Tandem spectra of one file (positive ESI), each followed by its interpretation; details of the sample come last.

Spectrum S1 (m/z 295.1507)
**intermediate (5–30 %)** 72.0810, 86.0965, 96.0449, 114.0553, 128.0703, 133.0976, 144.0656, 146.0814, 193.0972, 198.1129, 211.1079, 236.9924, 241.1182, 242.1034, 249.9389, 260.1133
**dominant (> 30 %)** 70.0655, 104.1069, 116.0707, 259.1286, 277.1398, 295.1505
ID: C11H23N2O7+; most likely C11H22N2O7 as [M+H]+. No structure assigned. Class: Carboxylic acids and derivatives. Eluted at 0.2 min.
Chance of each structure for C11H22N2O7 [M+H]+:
NCCCC(NCC(=O)C(O)C(O)C(O)CO)C(=O)O, p=15%
NC(CCCNCC(=O)C(O)C(O)C(O)CO)C(=O)O (in silico), p=12%
NC(CCCNCC1(O)OCC(O)C(O)C1O)C(=O)O, p=4%
something else, p=69%
Peaks:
295.1505: C11H23N2O7+ precursor
277.1398: C11H21N2O6+ (loss of H2O)
260.1133: C11H18NO6+ (loss of H2O + NH3)
259.1286: C11H19N2O5+ (loss of 2 H2O)
242.1034: C11H16NO5+ (loss of 2 H2O + NH3)
241.1182: C11H17N2O4+ (loss of 3 H2O)
211.1079: C10H15N2O3+ (loss of CH8O4)
198.1129: C10H16NO3+ (loss of CH7NO4)
193.0972: C10H13N2O2+ (loss of CH10O5)
146.0814: C6H12NO3+ (loss of C5H11NO4)
144.0656: C6H10NO3+ (loss of C5H13NO4)
133.0976: C5H13N2O2+ (loss of C6H10O5)
128.0703: C6H10NO2+ (loss of C5H13NO5)
116.0707: C5H10NO2+ (loss of C6H13NO5)
114.0553: C5H8NO2+ (loss of C6H15NO5)
104.1069: C5H14NO+ (loss of C6H9NO6)
96.0449: C5H6NO+ (loss of C6H17NO6)
86.0965: C5H12N+
72.0810: C4H10N+
70.0655: C4H8N+

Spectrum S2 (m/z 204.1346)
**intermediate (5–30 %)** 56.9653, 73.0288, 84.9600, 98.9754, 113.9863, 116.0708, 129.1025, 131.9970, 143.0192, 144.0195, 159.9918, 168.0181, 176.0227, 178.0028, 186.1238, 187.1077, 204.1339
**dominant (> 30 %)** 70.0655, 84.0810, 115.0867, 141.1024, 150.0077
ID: C8H18N3O3+; most likely C8H17N3O3 as [M+H]+. No structure assigned. Eluted at 0.2 min.
Peaks:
204.1339: C8H18N3O3+ precursor
187.1077: C8H15N2O3+ (loss of NH3)
186.1238: C8H16N3O2+ (loss of H2O)
141.1024: C7H13N2O+ (loss of CH5NO2)
129.1025: C6H13N2O+ (loss of C2H5NO2)
116.0708: C5H10NO2+ (loss of C3H8N2O)
115.0867: C5H11N2O+ (loss of C3H7NO2)
84.0810: C5H10N+ (loss of C3H8N2O3)
73.0288: C3H5O2+ (loss of C5H13N3O)
70.0655: C4H8N+ (loss of C4H10N2O3)

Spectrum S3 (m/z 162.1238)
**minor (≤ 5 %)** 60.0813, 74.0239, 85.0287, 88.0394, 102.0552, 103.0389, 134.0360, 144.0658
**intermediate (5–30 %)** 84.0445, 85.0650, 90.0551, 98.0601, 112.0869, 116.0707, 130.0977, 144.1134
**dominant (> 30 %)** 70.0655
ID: C6H16N3O2+; most likely C6H15N3O2 as [M+H]+. No structure assigned. Eluted at 0.3 min.
Peaks:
144.1134: C6H14N3O+ (loss of H2O)
130.0977: C5H12N3O+ (loss of CH4O)
116.0707: C5H10NO2+ (loss of CH6N2)
112.0869: C5H10N3+ (loss of CH6O2)
98.0601: C5H8NO+ (loss of CH8N2O)
90.0551: C3H8NO2+ (loss of C3H8N2)
85.0650: C5H9O+ (loss of CH7N3O)
84.0445: C4H6NO+ (loss of C2H10N2O)
70.0655: C4H8N+ (loss of C2H8N2O2)

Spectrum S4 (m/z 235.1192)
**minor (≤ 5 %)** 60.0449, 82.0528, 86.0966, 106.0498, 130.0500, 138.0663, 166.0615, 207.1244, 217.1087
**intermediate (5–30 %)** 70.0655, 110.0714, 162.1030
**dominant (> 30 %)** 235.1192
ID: Level 2: Cyclo(his-pro) | C11H14N4O2 | [M+H]+ | O=C1NC(Cc2cnc[nH]2)C(=O)N2CCCC12. Belongs to Organic acids and derivatives / Carboxylic acids and derivatives. Eluted at 0.3 min.
Peaks:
235.1192: C11H15N4O2+ precursor
217.1087: C11H13N4O+ (loss of H2O)
207.1244: C10H15N4O+ (loss of CO)
166.0615: C7H8N3O2+ (loss of C4H7N)
162.1030: C9H12N3+ (loss of C2H3NO2)
138.0663: C6H8N3O+ (loss of C5H7NO)
110.0714: C5H8N3+ (loss of C6H7NO2)
70.0655: C4H8N+ (loss of C7H7N3O2)

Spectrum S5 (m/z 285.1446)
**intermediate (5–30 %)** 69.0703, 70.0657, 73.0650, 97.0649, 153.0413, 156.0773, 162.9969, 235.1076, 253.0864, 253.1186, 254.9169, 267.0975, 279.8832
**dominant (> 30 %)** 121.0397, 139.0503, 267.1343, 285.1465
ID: The ion is C13H21N2O5+. Eluted at 0.4 min.
Peaks:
285.1465: C13H21N2O5+ precursor
267.1343: C13H19N2O4+ (loss of H2O)
253.1186: C12H17N2O4+ (loss of CH4O)
235.1076: C12H15N2O3+ (loss of CH6O2)
153.0413: C7H7NO3+•
139.0503: C6H7N2O2+ (loss of C7H14O3)
121.0397: C6H5N2O+ (loss of C7H16O4)
97.0649: C6H9O+ (loss of C7H12N2O4)
73.0650: C4H9O+
70.0657: C4H8N+
69.0703: C5H9+

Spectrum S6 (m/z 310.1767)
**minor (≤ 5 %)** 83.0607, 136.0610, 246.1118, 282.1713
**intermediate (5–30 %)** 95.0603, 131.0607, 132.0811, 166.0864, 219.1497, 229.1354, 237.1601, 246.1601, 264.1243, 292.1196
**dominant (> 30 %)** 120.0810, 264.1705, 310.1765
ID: C15H24N3O4+; most likely C15H23N3O4 as [M+H]+. No structure assigned. Class: Carboxylic acids and derivatives. Eluted at 0.5 min.
Peaks:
310.1765: C15H24N3O4+ precursor
264.1705: C14H22N3O2+ (loss of CH2O2)
264.1243: C14H18NO4+ (loss of CH6N2)
246.1601: C14H20N3O+ (loss of CH2O2 + H2O)
246.1118: C14H16NO3+ (loss of CH8N2O)
237.1601: C13H21N2O2+ (loss of C2H3NO2)
219.1497: C13H19N2O+ (loss of C2H5NO3)
166.0864: C9H12NO2+ (loss of C6H12N2O2)
136.0610: C4H10NO4+ (loss of C11H14N2)
132.0811: C9H10N+ (loss of C6H14N2O4)
131.0607: C8H7N2+ (loss of C7H17NO4)
120.0810: C8H10N+ (loss of C7H14N2O4)
95.0603: C5H7N2+
83.0607: C4H7N2+

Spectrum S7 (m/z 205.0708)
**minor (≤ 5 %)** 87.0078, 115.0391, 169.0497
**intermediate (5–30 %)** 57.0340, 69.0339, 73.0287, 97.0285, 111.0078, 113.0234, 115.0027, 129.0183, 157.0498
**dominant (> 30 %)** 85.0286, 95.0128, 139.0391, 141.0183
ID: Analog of ascorbic acid (OCC(O)c1oc(O)c(O)c1O); mass difference +28.0313, +C2H4. Formula C8H12O6, [M+H]+. Treat the relationship as a lead only. Eluted at 0.5 min.
Peaks:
169.0497: C8H9O4+ (loss of 2 H2O)
157.0498: C7H9O4+ (loss of CH4O2)
141.0183: C6H5O4+ (loss of C2H8O2)
139.0391: C7H7O3+ (loss of CH6O3)
129.0183: C5H5O4+ (loss of C3H8O2)
113.0234: C5H5O3+ (loss of C3H8O3)
111.0078: C5H3O3+ (loss of C3H10O3)
97.0285: C5H5O2+ (loss of C3H8O4)
95.0128: C5H3O2+ (loss of C3H10O4)
85.0286: C4H5O2+ (loss of C4H8O4)
73.0287: C3H5O2+ (loss of C5H8O4)
69.0339: C4H5O+ (loss of C4H8O5)
57.0340: C3H5O+ (loss of C5H8O5)

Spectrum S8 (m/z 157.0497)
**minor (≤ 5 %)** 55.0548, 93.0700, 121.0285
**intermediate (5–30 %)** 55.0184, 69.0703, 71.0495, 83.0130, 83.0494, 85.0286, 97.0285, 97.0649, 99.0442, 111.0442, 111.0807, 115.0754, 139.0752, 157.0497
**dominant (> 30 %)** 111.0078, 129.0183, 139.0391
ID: The ion is C7H9O4+. May be an in-source fragment of S7. Eluted at 0.5 min.
Peaks:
157.0497: C7H9O4+ precursor
139.0391: C7H7O3+ (loss of H2O)
129.0183: C5H5O4+ (loss of C2H4)
121.0285: C7H5O2+ (loss of 2 H2O)
111.0442: C6H7O2+ (loss of CH2O2)
111.0078: C5H3O3+ (loss of C2H6O)
99.0442: C5H7O2+ (loss of C2H2O2)
97.0285: C5H5O2+ (loss of C2H4O2)
85.0286: C4H5O2+ (loss of C3H4O2)
83.0494: C5H7O+ (loss of C2H2O3)
83.0130: C4H3O2+ (loss of C3H6O2)
71.0495: C4H7O+ (loss of C3H2O3)
69.0703: C5H9+ (loss of C2O4)
55.0184: C3H3O+ (loss of C4H6O3)

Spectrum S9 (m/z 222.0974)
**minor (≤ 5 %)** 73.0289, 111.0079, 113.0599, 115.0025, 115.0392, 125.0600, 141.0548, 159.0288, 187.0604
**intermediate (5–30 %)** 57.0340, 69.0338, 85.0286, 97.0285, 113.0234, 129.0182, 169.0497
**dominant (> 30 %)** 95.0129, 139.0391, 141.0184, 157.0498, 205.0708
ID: C8H16NO6+; most likely C8H12O6 as [M+NH4]+. No structure assigned. Eluted at 0.5 min.
Chance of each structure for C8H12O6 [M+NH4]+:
3-O-Ethyl-ascorbic acid, CCOC1=C(O)C(=O)OC1C(O)CO, p=44%
something else, p=56%
Peaks:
205.0708: C8H13O6+ (loss of NH3)
169.0497: C8H9O4+ (loss of 2 H2O + NH3)
157.0498: C7H9O4+ (loss of CH7NO2)
141.0184: C6H5O4+ (loss of C2H11NO2)
139.0391: C7H7O3+ (loss of CH9NO3)
129.0182: C5H5O4+ (loss of C3H11NO2)
125.0600: C7H9O2+ (loss of CH7NO4)
115.0392: C5H7O3+ (loss of C3H9NO3)
113.0234: C5H5O3+ (loss of C3H11NO3)
97.0285: C5H5O2+ (loss of C3H11NO4)
95.0129: C5H3O2+ (loss of C3H13NO4)
85.0286: C4H5O2+ (loss of C4H11NO4)
69.0338: C4H5O+ (loss of C4H11NO5)
57.0340: C3H5O+ (loss of C5H11NO5)

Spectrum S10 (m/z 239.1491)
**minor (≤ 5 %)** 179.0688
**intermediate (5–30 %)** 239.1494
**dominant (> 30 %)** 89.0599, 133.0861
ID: The ion is C10H23O6+. Class: Organooxygen compounds. Eluted at 0.6 min.
Peaks:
239.1494: C10H23O6+ precursor
133.0861: C6H13O3+ (loss of C4H10O3)
89.0599: C4H9O2+ (loss of C6H14O4)

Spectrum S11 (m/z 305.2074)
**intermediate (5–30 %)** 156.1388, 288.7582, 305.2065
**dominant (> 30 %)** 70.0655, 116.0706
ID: C14H29N2O5+; most likely C14H28N2O5 as [M+H]+. No structure assigned. Eluted at 1.0 min.
Chance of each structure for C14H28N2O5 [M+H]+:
CC(O)CCCCC(O)CC(=O)NC(CCCN)C(=O)O (in silico), p=8%
NCCCC(NC(=O)CC(O)CCCCCCO)C(=O)O (in silico), p=8%
CCCCCC(O)C(O)CC(=O)NC(CCCN)C(=O)O (in silico), p=3%
something else, p=81%
Peaks:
305.2065: C14H29N2O5+ precursor
156.1388: C9H18NO+ (loss of C5H11NO4)
116.0706: C5H10NO2+ (loss of C9H19NO3)
70.0655: C4H8N+

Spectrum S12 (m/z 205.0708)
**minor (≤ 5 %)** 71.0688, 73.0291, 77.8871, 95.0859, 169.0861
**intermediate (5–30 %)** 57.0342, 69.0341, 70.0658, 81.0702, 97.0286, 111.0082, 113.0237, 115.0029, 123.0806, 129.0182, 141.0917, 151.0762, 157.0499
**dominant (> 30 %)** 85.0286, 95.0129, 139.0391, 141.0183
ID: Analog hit: ascorbic acid | OCC(O)c1oc(O)c(O)c1O | [M+H]+ | delta +28.0313 | +C2H4. Ion C8H13O6+, neutral C8H12O6. The link is tentative. Eluted at 1.6 min.
Peaks:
157.0499: C7H9O4+ (loss of CH4O2)
141.0183: C6H5O4+ (loss of C2H8O2)
139.0391: C7H7O3+ (loss of CH6O3)
129.0182: C5H5O4+ (loss of C3H8O2)
113.0237: C5H5O3+ (loss of C3H8O3)
111.0082: C5H3O3+ (loss of C3H10O3)
97.0286: C5H5O2+ (loss of C3H8O4)
95.0129: C5H3O2+ (loss of C3H10O4)
85.0286: C4H5O2+ (loss of C4H8O4)
73.0291: C3H5O2+ (loss of C5H8O4)
69.0341: C4H5O+ (loss of C4H8O5)
57.0342: C3H5O+ (loss of C5H8O5)

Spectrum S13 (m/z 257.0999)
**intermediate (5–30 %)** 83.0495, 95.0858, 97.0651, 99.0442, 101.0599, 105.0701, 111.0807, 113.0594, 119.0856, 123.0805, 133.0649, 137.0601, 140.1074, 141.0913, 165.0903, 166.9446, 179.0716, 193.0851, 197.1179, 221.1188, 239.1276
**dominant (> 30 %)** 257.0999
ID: C10H18NaO6+; most likely C10H18O6 as [M+Na]+. No structure assigned. Another ion of the same compound would help confirm this. Eluted at 2.1 min.
Peaks:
257.0999: C10H18NaO6+ precursor
165.0903: C10H13O2+ (loss of H5NaO4)
141.0913: C8H13O2+ (loss of C2H5NaO4)
137.0601: C8H9O2+ (loss of C2H9NaO4)
133.0649: C9H9O+ (loss of CH9NaO5)
123.0805: C8H11O+ (loss of C2H7NaO5)
119.0856: C9H11+ (loss of CH7NaO6)
113.0594: C6H9O2+ (loss of C4H9NaO4)
111.0807: C7H11O+ (loss of C3H7NaO5)
105.0701: C8H9+ (loss of C2H9NaO6)
101.0599: C5H9O2+ (loss of C5H9NaO4)
99.0442: C5H7O2+ (loss of C5H11NaO4)
97.0651: C6H9O+ (loss of C4H9NaO5)
95.0858: C7H11+ (loss of C3H7NaO6)
83.0495: C5H7O+ (loss of C5H11NaO5)

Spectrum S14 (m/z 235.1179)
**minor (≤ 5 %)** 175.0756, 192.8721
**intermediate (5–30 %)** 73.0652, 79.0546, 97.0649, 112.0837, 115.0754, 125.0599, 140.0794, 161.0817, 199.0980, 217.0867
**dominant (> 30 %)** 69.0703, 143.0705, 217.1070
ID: C10H19O6+; most likely C10H18O6 as [M+H]+. No structure assigned. Eluted at 2.1 min.
Chance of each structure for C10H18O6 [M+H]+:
7-(2,3-dihydroxypropoxy)-7-oxoheptanoic acid, O=C(O)CCCCCC(=O)OCC(O)CO (in silico), p=12%
O=C(O)CCCCCC(=O)OC(CO)CO (in silico), p=5%
CC(CC(C)C(=O)OC(CO)CO)C(=O)O, p=3%
something else, p=80%
Peaks:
217.1070: C10H17O5+ (loss of H2O)
161.0817: C7H13O4+ (loss of C3H6O2)
143.0705: C7H11O3+ (loss of C3H8O3)
125.0599: C7H9O2+ (loss of C3H10O4)
115.0754: C6H11O2+ (loss of C4H8O4)
97.0649: C6H9O+ (loss of C4H10O5)
79.0546: C6H7+ (loss of C4H12O6)
73.0652: C4H9O+ (loss of C6H10O5)
69.0703: C5H9+ (loss of C5H10O6)

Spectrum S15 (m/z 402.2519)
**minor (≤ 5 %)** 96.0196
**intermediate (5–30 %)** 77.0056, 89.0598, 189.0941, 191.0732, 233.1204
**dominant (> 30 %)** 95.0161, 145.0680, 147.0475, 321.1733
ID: Not annotated. Eluted at 2.5 min.

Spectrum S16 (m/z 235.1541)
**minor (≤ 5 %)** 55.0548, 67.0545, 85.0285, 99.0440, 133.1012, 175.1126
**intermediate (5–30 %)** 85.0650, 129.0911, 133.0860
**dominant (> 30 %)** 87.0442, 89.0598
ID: C11H23O5+; most likely C11H22O5 as [M+H]+. No structure assigned. Class: Organooxygen compounds. Eluted at 2.5 min.
Chance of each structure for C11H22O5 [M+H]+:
2-[2-[2-(2-prop-2-enoxyethoxy)ethoxy]ethoxy]ethanol, C=CCOCCOCCOCCOCCO, p=38%
2-[2-[2-(2-prop-1-en-2-yloxyethoxy)ethoxy]ethoxy]ethanol, C=C(C)OCCOCCOCCOCCO, p=12%
something else, p=50%
Peaks:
133.0860: C6H13O3+ (loss of C5H10O2)
129.0911: C7H13O2+ (loss of C4H10O3)
89.0598: C4H9O2+ (loss of C7H14O3)
87.0442: C4H7O2+ (loss of C7H16O3)
85.0650: C5H9O+ (loss of C6H14O4)
55.0548: C4H7+ (loss of C7H16O5)

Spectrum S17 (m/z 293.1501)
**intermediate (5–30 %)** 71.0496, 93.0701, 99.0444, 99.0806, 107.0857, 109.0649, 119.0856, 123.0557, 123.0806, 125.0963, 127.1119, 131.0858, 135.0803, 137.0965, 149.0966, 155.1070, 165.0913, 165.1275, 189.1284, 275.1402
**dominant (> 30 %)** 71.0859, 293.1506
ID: Best ion formula, uncertain: C15H21N2O4+. Eluted at 2.5 min.
Peaks:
293.1506: C15H21N2O4+ precursor
275.1402: C15H19N2O3+ (loss of H2O)
189.1284: C13H17O+ (loss of C2H4N2O3)
165.1275: C11H17O+ (loss of C4H4N2O3)
165.0913: C10H13O2+ (loss of C5H8N2O2)
155.1070: C9H15O2+ (loss of C6H6N2O2)
149.0966: C10H13O+ (loss of C5H8N2O3)
137.0965: C9H13O+ (loss of C6H8N2O3)
135.0803: C9H11O+ (loss of C6H10N2O3)
131.0858: C10H11+ (loss of C5H10N2O4)
127.1119: C8H15O+ (loss of C7H6N2O3)
125.0963: C8H13O+ (loss of C7H8N2O3)
123.0806: C8H11O+ (loss of C7H10N2O3)
123.0557: C6H7N2O+ (loss of C9H14O3)
119.0856: C9H11+ (loss of C6H10N2O4)
109.0649: C7H9O+ (loss of C8H12N2O3)
107.0857: C8H11+ (loss of C7H10N2O4)
99.0806: C6H11O+ (loss of C9H10N2O3)
99.0444: C5H7O2+ (loss of C10H14N2O2)
93.0701: C7H9+
71.0859: C5H11+
71.0496: C4H7O+

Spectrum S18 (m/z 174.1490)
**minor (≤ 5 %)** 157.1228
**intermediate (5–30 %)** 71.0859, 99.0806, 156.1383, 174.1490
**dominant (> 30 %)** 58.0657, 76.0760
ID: C9H20NO2+; most likely C9H19NO2 as [M+H]+. No structure assigned. Class: Fatty Acyls. Eluted at 2.6 min.
Chance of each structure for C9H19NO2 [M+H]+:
N-(2-hydroxypropyl)hexanamide, CCCCCC(=O)NCC(C)O, p=7%
N-(3-hydroxypropyl)hexanamide, CCCCCC(=O)NCCCO, p=5%
something else, p=88%
Peaks:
174.1490: C9H20NO2+ precursor
156.1383: C9H18NO+ (loss of H2O)
99.0806: C6H11O+ (loss of C3H9NO)
76.0760: C3H10NO+ (loss of C6H10O)
71.0859: C5H11+ (loss of C4H9NO2)
58.0657: C3H8N+ (loss of C6H12O2)

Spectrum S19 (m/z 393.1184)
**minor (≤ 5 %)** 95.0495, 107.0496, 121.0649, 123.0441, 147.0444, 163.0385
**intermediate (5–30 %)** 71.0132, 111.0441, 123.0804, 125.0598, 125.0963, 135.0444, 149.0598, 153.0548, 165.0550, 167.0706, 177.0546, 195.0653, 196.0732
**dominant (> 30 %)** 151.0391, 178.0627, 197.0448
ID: C19H21O9+; most likely C19H20O9 as [M+H]+. No structure assigned. Eluted at 3.1 min.
Chance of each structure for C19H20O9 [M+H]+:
COc1cc(C(=O)C(CO)Oc2c(OC)cc(C(=O)O)cc2OC)ccc1O (in silico), p=18%
something else, p=82%
Peaks:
197.0448: C9H9O5+ (loss of C10H12O4)
196.0732: C10H12O4+•
195.0653: C10H11O4+ (loss of C9H10O5)
178.0627: C10H10O3+•
177.0546: C10H9O3+
167.0706: C9H11O3+
165.0550: C9H9O3+
163.0385: C9H7O3+
153.0548: C8H9O3+
151.0391: C8H7O3+
149.0598: C9H9O2+
147.0444: C9H7O2+
135.0444: C8H7O2+
125.0963: C8H13O+
125.0598: C7H9O2+
123.0804: C8H11O+
123.0441: C7H7O2+
111.0441: C6H7O2+
107.0496: C7H7O+
95.0495: C6H7O+
71.0132: C3H3O2+

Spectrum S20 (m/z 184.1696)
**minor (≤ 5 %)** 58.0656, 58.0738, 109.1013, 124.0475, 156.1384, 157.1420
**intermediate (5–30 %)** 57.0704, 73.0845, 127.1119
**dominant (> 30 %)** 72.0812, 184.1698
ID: The ion is C11H22NO+. Eluted at 3.1 min.
Chance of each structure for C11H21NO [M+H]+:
N-cyclopropyloctanamide, CCCCCCCC(=O)NC1CC1, p=12%
something else, p=88%
Peaks:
184.1698: C11H22NO+ precursor
127.1119: C8H15O+ (loss of C3H7N)
109.1013: C8H13+ (loss of C3H9NO)
72.0812: C4H10N+ (loss of C7H12O)
57.0704: C4H9+ (loss of C7H13NO)

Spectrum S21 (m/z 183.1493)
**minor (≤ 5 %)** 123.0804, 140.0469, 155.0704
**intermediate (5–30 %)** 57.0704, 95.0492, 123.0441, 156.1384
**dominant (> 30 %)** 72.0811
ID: The ion is C10H19N2O+. Eluted at 3.1 min.
Peaks:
156.1384: C9H18NO+ (loss of HCN)
95.0492: C6H7O+ (loss of C4H12N2)
72.0811: C4H10N+ (loss of C6H9NO)
57.0704: C4H9+ (loss of C6H10N2O)

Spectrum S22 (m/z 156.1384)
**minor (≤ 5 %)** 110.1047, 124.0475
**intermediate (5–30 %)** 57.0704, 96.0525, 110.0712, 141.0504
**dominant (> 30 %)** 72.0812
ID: The ion is C9H18NO+. Eluted at 3.1 min.
Chance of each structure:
Imagabalin, CCCC(C)CC(N)CC(=O)O as [M+H-H2O]+, p=30%
3-methyl-N-(2-methylprop-2-enyl)butanamide, C=C(C)CNC(=O)CC(C)C as [M+H]+, p=9%
something else, p=61%
Peaks:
72.0812: C4H10N+ (loss of C5H8O)
57.0704: C4H9+ (loss of C5H9NO)

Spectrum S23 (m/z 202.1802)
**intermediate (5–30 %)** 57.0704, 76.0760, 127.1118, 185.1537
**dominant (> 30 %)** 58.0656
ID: The ion is C11H24NO2+. Eluted at 3.5 min.
Peaks:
185.1537: C11H21O2+ (loss of NH3)
127.1118: C8H15O+ (loss of C3H9NO)
76.0760: C3H10NO+ (loss of C8H14O)
58.0656: C3H8N+ (loss of C8H16O2)
57.0704: C4H9+ (loss of C7H15NO2)

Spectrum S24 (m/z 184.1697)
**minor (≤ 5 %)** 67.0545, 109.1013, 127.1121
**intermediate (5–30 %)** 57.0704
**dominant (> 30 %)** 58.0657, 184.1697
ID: C11H22NO+; most likely C11H21NO as [M+H]+. No structure assigned. Eluted at 3.6 min.
Peaks:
184.1697: C11H22NO+ precursor
127.1121: C8H15O+ (loss of C3H7N)
109.1013: C8H13+ (loss of C3H9NO)
67.0545: C5H7+ (loss of C6H15NO)
58.0657: C3H8N+ (loss of C8H14O)
57.0704: C4H9+ (loss of C7H13NO)

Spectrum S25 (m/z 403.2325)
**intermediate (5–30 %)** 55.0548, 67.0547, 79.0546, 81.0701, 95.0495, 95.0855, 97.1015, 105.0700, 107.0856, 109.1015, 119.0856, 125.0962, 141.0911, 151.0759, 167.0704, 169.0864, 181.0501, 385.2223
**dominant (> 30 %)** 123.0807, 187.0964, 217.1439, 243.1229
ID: Best ion formula, uncertain: C20H35O8+. Another ion of the same compound would help confirm this. Eluted at 3.7 min.
Peaks:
385.2223: C20H33O7+ (loss of H2O)
243.1229: C12H19O5+ (loss of C8H16O3)
217.1439: C11H21O4+ (loss of C9H14O4)
187.0964: C9H15O4+
181.0501: C9H9O4+
169.0864: C9H13O3+
167.0704: C9H11O3+
151.0759: C9H11O2+
141.0911: C8H13O2+
125.0962: C8H13O+
123.0807: C8H11O+
119.0856: C9H11+
109.1015: C8H13+
107.0856: C8H11+
105.0700: C8H9+
97.1015: C7H13+
95.0855: C7H11+
95.0495: C6H7O+
81.0701: C6H9+
79.0546: C6H7+
67.0547: C5H7+
55.0548: C4H7+

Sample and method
Species: Homo sapiens
Instrument: Q Exactive
Run details: material: skin swab
Dataset: Pharm vs Control Skin study
